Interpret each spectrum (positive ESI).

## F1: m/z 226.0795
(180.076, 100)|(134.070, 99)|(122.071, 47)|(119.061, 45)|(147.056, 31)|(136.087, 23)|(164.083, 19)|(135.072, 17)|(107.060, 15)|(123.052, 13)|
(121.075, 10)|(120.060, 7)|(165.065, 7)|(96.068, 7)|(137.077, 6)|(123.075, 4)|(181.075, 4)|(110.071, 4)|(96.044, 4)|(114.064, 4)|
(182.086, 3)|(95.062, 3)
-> Ion C9H12N3O4+, likely [M+H]+ of C9H11N3O4; structure open. Likely class: Carboxylic acids and derivatives. Observed at 88 s.
Ranked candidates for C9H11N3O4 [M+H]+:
3-[(3S)-3-amino-3-carboxypropyl]pyrazine-2-carboxylic acid, NC(CCc1nccnc1C(=O)O)C(=O)O 9%
2-[5-(2-aminoethyl)-1H-imidazol-2-yl]but-2-enedioic acid, NCCc1cnc(C(=CC(=O)O)C(=O)O)[nH]1 3%
none of these 88%
Peak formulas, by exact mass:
180.076 = C8H10N3O2+ (CH2O2 lost)
165.065 = C8H9N2O2+ (CH3NO2 lost)
164.083 = C8H10N3O+ (CH2O3 lost)
147.056 = C8H7N2O+ (CH5NO3 lost)
136.087 = C7H10N3+ (C2H2O4 lost)
134.070 = C7H8N3+ (C2H4O4 lost)
122.071 = C6H8N3+
121.075 = C7H9N2+
119.061 = C7H7N2+
110.071 = C5H8N3+
107.060 = C6H7N2+

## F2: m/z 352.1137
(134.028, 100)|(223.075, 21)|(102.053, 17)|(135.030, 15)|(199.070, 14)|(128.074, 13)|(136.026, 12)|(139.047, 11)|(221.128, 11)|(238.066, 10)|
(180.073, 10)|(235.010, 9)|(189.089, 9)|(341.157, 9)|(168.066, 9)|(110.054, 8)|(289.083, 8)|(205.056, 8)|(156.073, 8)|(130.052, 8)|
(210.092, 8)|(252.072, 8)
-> Ion C16H19FN3O3S+; neutral C16H18FN3O3S, RDBE 9; structure open. Observed at 127 s.
Peak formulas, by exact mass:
289.083 = C15H14FN2OS+ (CH5NO2 lost)
221.128 = C12H17N2O2+
199.070 = C9H12FN2S+
168.066 = C8H10NO3+
134.028 = C4H8NO2S+
102.053 = C4H8NO2+

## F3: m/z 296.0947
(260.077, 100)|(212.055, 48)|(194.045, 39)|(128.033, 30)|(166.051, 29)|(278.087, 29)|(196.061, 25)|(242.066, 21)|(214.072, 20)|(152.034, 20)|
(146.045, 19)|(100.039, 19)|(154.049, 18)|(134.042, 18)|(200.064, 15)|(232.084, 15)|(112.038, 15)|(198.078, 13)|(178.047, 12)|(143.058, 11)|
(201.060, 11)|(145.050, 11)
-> Ion C10H18NO9+, likely [M+H]+ of C10H17NO9; structure open. Observed at 128 s.
Ranked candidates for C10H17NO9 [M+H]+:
O=C(O)CC(NCC(=O)C(O)C(O)C(O)CO)C(=O)O 26%
O=C(O)CC(NCC1(O)OC(CO)C(O)C1O)C(=O)O 6%
none of these 68%
Peak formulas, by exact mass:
278.087 = C10H16NO8+ (H2O lost)
260.077 = C10H14NO7+ (2 H2O lost)
242.066 = C10H12NO6+ (3 H2O lost)
214.072 = C9H12NO5+ (CH6O4 lost)
212.055 = C9H10NO5+ (CH8O4 lost)
201.060 = C5H13O8+ (C5H5NO lost)
198.078 = C9H12NO4+ (CH6O5 lost)
196.061 = C9H10NO4+
194.045 = C9H8NO4+
166.051 = C8H8NO3+
154.049 = C7H8NO3+
152.034 = C7H6NO3+
146.045 = C5H8NO4+
145.050 = C6H9O4+
128.033 = C5H6NO3+
112.038 = C5H6NO2+
100.039 = C4H6NO2+

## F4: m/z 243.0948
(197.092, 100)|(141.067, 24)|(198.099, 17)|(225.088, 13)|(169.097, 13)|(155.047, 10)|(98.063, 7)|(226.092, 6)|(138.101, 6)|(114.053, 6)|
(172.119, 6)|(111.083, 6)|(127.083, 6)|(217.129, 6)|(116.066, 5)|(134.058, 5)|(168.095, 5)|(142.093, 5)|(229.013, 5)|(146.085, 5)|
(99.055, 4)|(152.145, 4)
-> Ion C10H15N2O5+, likely [M+H]+ of C10H14N2O5; structure open. Observed at 396 s.
Ranked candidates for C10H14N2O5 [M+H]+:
O=C(O)CCC1NC(=O)C2CC(O)CN2C1=O (in silico) 13%
O=C(O)C(O)CC1NC(=O)C2CCCN2C1=O (in silico) 3%
none of these 84%
Peak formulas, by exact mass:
225.088 = C10H13N2O4+ (H2O lost)
197.092 = C9H13N2O3+ (CH2O2 lost)
169.097 = C8H13N2O2+ (C2H2O3 lost)
141.067 = C6H9N2O2+
134.058 = C8H8NO+
114.053 = C5H8NO2+
99.055 = C4H7N2O+

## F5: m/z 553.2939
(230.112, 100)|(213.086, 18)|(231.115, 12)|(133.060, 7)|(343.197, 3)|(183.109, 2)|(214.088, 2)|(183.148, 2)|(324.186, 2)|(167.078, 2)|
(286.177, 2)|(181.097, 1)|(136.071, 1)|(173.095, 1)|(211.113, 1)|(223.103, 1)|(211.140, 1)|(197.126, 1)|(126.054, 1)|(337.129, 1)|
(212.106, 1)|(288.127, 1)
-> Composition C25H41N6O8+; not identified further. Observed at 554 s.
Peak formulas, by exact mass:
213.086 = C9H13N2O4+
133.060 = C4H9N2O3+

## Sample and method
Source given for the study: Colostethus panamansis
Mass spectrometer: maXis
Setting: ventral skin
Medium: R2A broth
Extract: ethyl acetate
Dataset: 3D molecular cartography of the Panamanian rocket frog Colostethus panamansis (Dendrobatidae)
